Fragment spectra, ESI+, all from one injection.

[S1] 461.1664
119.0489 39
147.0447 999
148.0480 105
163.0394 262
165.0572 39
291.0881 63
Ion C20H29O12+, likely [M+H]+ of C20H28O12; structure open. Class: Fatty Acyls. (p = 0.98). Retention 3.0 min.
Assigned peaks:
  147.0447 C9H7O2+
  163.0394 C9H7O3+
Candidates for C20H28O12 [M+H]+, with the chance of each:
  21% O=C(C=Cc1ccc(O)cc1)OCC1OC(OCC(O)C(O)C(O)CO)C(O)C(O)C1O (in silico)
  79% something else

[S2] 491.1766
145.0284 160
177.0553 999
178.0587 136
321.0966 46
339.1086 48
Ion C21H31O13+, likely [M+H]+ of C21H30O13; structure open. Class: Fatty Acyls. (p = 0.99). Retention 3.2 min.
Assigned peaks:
  145.0284 C9H5O2+
  177.0553 C10H9O3+
  339.1086 C16H19O8+
Candidates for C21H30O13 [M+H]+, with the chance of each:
  20% COc1cc(C=CC(=O)OCC2OC(OCC(O)C(O)C(O)CO)C(O)C(O)C2O)ccc1O (in silico)
  80% something else

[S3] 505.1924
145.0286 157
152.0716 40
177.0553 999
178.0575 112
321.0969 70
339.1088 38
Ion C22H33O13+, likely [M+H]+ of C22H32O13; structure open. (p = 0.97). Retention 3.4 min.
Assigned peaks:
  145.0286 C9H5O2+
  177.0553 C10H9O3+
Candidates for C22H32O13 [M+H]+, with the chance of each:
  20% COc1cc(C=CC(=O)OCC2OC(OCC(O)C(O)C(O)C(C)O)C(O)C(O)C2O)ccc1O (in silico)
  80% something else

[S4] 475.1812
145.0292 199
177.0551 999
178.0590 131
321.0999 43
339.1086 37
Ion C21H31O12+, likely [M+H]+ of C21H30O12; structure open. Class: Fatty Acyls. (p = 0.99). Retention 3.5 min.
Assigned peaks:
  145.0292 C9H5O2+
  177.0551 C10H9O3+

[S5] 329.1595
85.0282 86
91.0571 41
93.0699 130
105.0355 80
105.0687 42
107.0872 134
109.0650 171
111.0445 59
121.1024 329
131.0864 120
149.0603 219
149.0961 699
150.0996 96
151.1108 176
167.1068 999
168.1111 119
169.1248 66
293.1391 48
Ion formula C16H25O7+; adduct and structure open. (p = 0.97). Retention 3.6 min.
Assigned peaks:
  85.0282 C4H5O2+
  93.0699 C7H9+
  109.0650 C7H9O+
  111.0445 C6H7O2+
  121.1024 C9H13+
  131.0864 C10H11+
  149.0603 C9H9O2+
  149.0961 C10H13O+
  167.1068 C10H15O2+
  293.1391 C16H21O5+ (2 H2O lost)

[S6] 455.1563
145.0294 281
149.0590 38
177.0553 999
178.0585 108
Ion formula C21H27O11+; adduct and structure open. (p = 0.93). Retention 3.6 min.
Assigned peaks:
  145.0294 C9H5O2+
  177.0553 C10H9O3+

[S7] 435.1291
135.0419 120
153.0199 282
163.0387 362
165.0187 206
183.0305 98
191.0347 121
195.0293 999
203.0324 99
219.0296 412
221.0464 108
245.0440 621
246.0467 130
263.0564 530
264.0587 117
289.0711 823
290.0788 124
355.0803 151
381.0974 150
Ion C21H23O10+, likely [M+H]+ of C21H22O10; structure open. Class: Flavonoids. (p = 0.96). Retention 3.7 min.
Assigned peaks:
  163.0387 C9H7O3+
  165.0187 C8H5O4+
  191.0347 C10H7O4+
  195.0293 C9H7O5+
  219.0296 C11H7O5+
  263.0564 C13H11O6+
  289.0711 C15H13O6+
  290.0788 C15H14O6+•
  381.0974 C21H17O7+ (3 H2O lost)

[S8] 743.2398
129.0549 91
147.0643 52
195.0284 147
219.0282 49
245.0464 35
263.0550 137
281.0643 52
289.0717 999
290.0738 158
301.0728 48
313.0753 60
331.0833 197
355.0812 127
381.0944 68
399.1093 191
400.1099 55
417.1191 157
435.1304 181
Ion C33H43O19+, likely [M+H]+ of C33H42O19; structure open. Class: Flavonoids. (p = 0.97). Retention 3.7 min.
Assigned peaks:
  129.0549 C6H9O3+
  195.0284 C9H7O5+
  263.0550 C13H11O6+
  289.0717 C15H13O6+
  301.0728 C16H13O6+
  331.0833 C17H15O7+
  355.0812 C19H15O7+
  399.1093 C21H19O8+
  417.1191 C21H21O9+
  435.1304 C21H23O10+

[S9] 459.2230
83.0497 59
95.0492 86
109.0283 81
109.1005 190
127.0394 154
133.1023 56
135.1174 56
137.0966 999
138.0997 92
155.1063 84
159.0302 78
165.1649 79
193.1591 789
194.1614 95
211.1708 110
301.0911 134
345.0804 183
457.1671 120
Ion C22H35O10+, likely [M+H]+ of C22H34O10; structure open. (p = 0.94). Retention 3.8 min.
Assigned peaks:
  83.0497 C5H7O+
  95.0492 C6H7O+
  109.0283 C6H5O2+
  109.1005 C8H13+
  127.0394 C6H7O3+
  133.1023 C10H13+
  135.1174 C10H15+
  137.0966 C9H13O+
  155.1063 C9H15O2+
  159.0302 C6H7O5+
  165.1649 C12H21+
  193.1591 C13H21O+
  211.1708 C13H23O2+
Candidates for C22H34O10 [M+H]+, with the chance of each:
  30% CC1=CC(=O)CC(C)(C)C1CCC(C)OC1OC(COC(=O)CC(=O)O)C(O)C(O)C1O
  70% something else

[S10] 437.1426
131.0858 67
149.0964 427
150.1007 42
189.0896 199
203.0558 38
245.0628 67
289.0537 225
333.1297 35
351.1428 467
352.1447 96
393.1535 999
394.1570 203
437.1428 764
Ion C19H26NaO10+, likely [M+Na]+ of C19H26O10; structure open. (p = 0.96). Retention 3.9 min.
Assigned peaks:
  131.0858 C10H11+
  149.0964 C10H13O+
  189.0896 C10H14NaO2+
  245.0628 C8H14NaO7+
  289.0537 C9H14NaO9+
  351.1428 C16H24NaO7+ (C3H2O3 lost)
  393.1535 C18H26NaO8+ (CO2 lost)
  437.1428 C19H26NaO10+ precursor

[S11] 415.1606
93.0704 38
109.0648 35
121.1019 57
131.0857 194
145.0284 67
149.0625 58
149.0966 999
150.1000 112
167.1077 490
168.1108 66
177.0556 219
Ion formula C19H27O10+; adduct and structure open. (p = 0.92). Retention 3.9 min.
Assigned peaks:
  121.1019 C9H13+
  131.0857 C10H11+
  145.0284 C9H5O2+
  149.0966 C10H13O+
  167.1077 C10H15O2+
  177.0556 C10H9O3+

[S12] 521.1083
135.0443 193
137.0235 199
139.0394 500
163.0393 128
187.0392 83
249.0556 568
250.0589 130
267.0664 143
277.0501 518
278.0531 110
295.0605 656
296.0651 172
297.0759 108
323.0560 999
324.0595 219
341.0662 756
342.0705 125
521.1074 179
Ion C27H21O11+, likely [M+H]+ of C27H20O11; structure open. (p = 0.95). Retention 4.1 min.
Assigned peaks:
  135.0443 C8H7O2+
  137.0235 C7H5O3+
  139.0394 C7H7O3+
  163.0393 C9H7O3+
  187.0392 C11H7O3+
  249.0556 C16H9O3+
  267.0664 C16H11O4+
  277.0501 C17H9O4+
  295.0605 C17H11O5+
  297.0759 C17H13O5+
  323.0560 C18H11O6+
  341.0662 C18H13O7+
  521.1074 C27H21O11+ precursor
Candidates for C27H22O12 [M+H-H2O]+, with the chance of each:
  9% Lithospermic acid, O=C(C=Cc1ccc(O)c2c1C(C(=O)O)C(c1ccc(O)c(O)c1)O2)OC(Cc1ccc(O)c(O)c1)C(=O)O
  8% O=C(O)C=Cc1ccc(O)c2c1C(C(=O)OC(Cc1ccc(O)c(O)c1)C(=O)O)C(c1ccc(O)c(O)c1)O2
  83% something else

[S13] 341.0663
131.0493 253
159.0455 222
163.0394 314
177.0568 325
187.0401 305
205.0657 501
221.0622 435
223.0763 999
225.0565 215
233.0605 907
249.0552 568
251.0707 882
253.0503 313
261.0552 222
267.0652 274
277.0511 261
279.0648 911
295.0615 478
Ion formula C18H13O7+; adduct and structure open. (p = 0.99). Retention 4.2 min.
Assigned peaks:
  131.0493 C9H7O+
  163.0394 C9H7O3+
  187.0401 C11H7O3+
  205.0657 C15H9O+
  223.0763 C15H11O2+
  233.0605 C16H9O2+
  249.0552 C16H9O3+ (C2H4O4 lost)
  251.0707 C16H11O3+ (C2H2O4 lost)
  253.0503 C15H9O4+ (C3H4O3 lost)
  261.0552 C17H9O3+ (CH4O4 lost)
  267.0652 C16H11O4+ (C2H2O3 lost)
  277.0511 C17H9O4+ (CH2O2 + H2O lost)
  279.0648 C17H11O4+ (CH2O3 lost)
  295.0615 C17H11O5+ (CH2O2 lost)
Candidates, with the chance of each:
  30% Przewalskinic acid A, O=C(O)C=Cc1ccc(O)c2c1C(C(=O)O)C(c1ccc(O)c(O)c1)O2 as [M+H-H2O]+
  7% Salvianolic acid G, O=C(O)C1Cc2ccc(O)c3c2C(=Cc2ccc(O)c(O)c2O3)C1=O as [M+H]+
  4% O=C(O)C=Cc1ccc(O)c(O)c1C(=Cc1ccc(O)c(O)c1)C(=O)O as [M+H-H2O]+
  59% something else

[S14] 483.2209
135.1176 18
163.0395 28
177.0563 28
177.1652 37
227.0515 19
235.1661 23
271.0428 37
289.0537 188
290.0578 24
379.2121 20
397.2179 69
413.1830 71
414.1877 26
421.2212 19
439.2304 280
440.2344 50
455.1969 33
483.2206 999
Ion C22H36NaO10+, likely [M+Na]+ of C22H36O10; structure open. (p = 0.96). Retention 4.3 min.
Assigned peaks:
  135.1176 C10H15+
  163.0395 C9H7O3+
  177.1652 C13H21+
  271.0428 C9H12NaO8+
  289.0537 C9H14NaO9+
  379.2121 C21H31O6+
  413.1830 C20H29O9+ (C2H7NaO lost)
  421.2212 C21H34NaO7+ (CH2O3 lost)
  439.2304 C21H36NaO8+ (CO2 lost)
  483.2206 C22H36NaO10+ precursor

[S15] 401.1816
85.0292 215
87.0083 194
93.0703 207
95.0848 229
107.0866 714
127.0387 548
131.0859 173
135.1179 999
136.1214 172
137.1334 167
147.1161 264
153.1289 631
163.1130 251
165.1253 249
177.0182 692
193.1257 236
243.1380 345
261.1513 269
Ion formula C19H29O9+; adduct and structure open. (p = 0.98). Retention 4.4 min.
Assigned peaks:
  85.0292 C4H5O2+
  87.0083 C3H3O3+
  93.0703 C7H9+
  95.0848 C7H11+
  107.0866 C8H11+
  127.0387 C6H7O3+
  131.0859 C10H11+
  135.1179 C10H15+
  137.1334 C10H17+
  163.1130 C11H15O+
  177.0182 C9H5O4+
  243.1380 C16H19O2+

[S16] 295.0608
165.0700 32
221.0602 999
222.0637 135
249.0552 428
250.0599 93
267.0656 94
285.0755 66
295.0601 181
Ion formula C17H11O5+; adduct and structure open. (p = 1.00). Retention 4.5 min.
Assigned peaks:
  221.0602 C15H9O2+ (C2H2O3 lost)
  249.0552 C16H9O3+ (CH2O2 lost)
  267.0656 C16H11O4+ (CO lost)
  295.0601 C17H11O5+ precursor

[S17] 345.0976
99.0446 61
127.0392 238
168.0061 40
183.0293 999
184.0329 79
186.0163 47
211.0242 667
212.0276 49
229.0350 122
Ion C18H17O7+, likely [M+H]+ of C18H16O7; structure open. (p = 0.82). Retention 4.5 min.
Assigned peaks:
  99.0446 C5H7O2+
  127.0392 C6H7O3+
  183.0293 C8H7O5+
  211.0242 C9H7O6+
  229.0350 C9H9O7+

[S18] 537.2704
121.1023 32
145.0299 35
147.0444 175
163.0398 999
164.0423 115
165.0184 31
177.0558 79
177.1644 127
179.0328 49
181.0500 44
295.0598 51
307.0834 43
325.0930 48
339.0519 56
Ion formula C28H41O10+; adduct and structure open. (p = 0.91). Retention 4.6 min.
Assigned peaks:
  147.0444 C9H7O2+
  163.0398 C9H7O3+
  177.0558 C10H9O3+
  177.1644 C13H21+
  181.0500 C9H9O4+
  295.0598 C17H11O5+
  307.0834 C15H15O7+
  325.0930 C15H17O8+

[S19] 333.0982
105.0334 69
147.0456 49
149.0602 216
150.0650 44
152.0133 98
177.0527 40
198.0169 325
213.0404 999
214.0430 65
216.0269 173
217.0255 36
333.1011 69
Ion C17H17O7+, likely [M+H]+ of C17H16O7; structure open. (p = 0.95). Retention 4.7 min.
Assigned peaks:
  105.0334 C7H5O+
  149.0602 C9H9O2+
  198.0169 C8H6O6+•
  213.0404 C9H9O6+
  216.0269 C8H8O7+•
  333.1011 C17H17O7+ precursor
Candidates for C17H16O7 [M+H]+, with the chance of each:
  6% 2,5,7-trihydroxy-6,8-dimethoxy-2-phenyl-3H-chromen-4-one, COc1c(O)c(OC)c2c(c1O)C(=O)CC(O)(c1ccccc1)O2
  6% COc1c(O)c(OC)c2c(c1O)C(=O)CC(c1ccc(O)cc1)O2
  3% 2,5,6-trihydroxy-7,8-dimethoxy-2-phenyl-3H-chromen-4-one, COc1c(O)c(O)c2c(c1OC)OC(O)(c1ccccc1)CC2=O
  85% something else

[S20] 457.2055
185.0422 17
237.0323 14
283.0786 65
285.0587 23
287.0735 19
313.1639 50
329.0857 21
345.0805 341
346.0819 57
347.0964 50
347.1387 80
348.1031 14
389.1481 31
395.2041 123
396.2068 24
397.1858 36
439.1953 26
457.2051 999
Ion C20H34NaO10+, likely [M+Na]+ of C20H34O10; structure open. (p = 0.95). Retention 4.8 min.
Assigned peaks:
  185.0422 C6H10NaO5+
  283.0786 C11H16NaO7+
  285.0587 C10H14NaO8+
  287.0735 C10H16NaO8+
  313.1639 C14H26NaO6+
  329.0857 C12H18NaO9+
  345.0805 C12H18NaO10+
  347.0964 C12H20NaO10+
  395.2041 C19H32NaO7+ (CH2O3 lost)
  439.1953 C20H32NaO9+ (H2O lost)
  457.2051 C20H34NaO10+ precursor
Candidates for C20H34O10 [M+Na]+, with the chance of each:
  15% C=CC(CCCCC)OC1OC(COC(=O)CC(C)(O)CC(=O)O)C(O)C(O)C1O (in silico)
  85% something else

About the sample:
Source given for the study: food metagenome
Instrument: maXis
Study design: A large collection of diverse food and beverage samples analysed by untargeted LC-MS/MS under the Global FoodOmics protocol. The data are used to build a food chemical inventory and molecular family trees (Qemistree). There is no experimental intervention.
This injection: material: chocolate mint; method: dilution 1x
Data set: GFOP - subsets - Qemistree
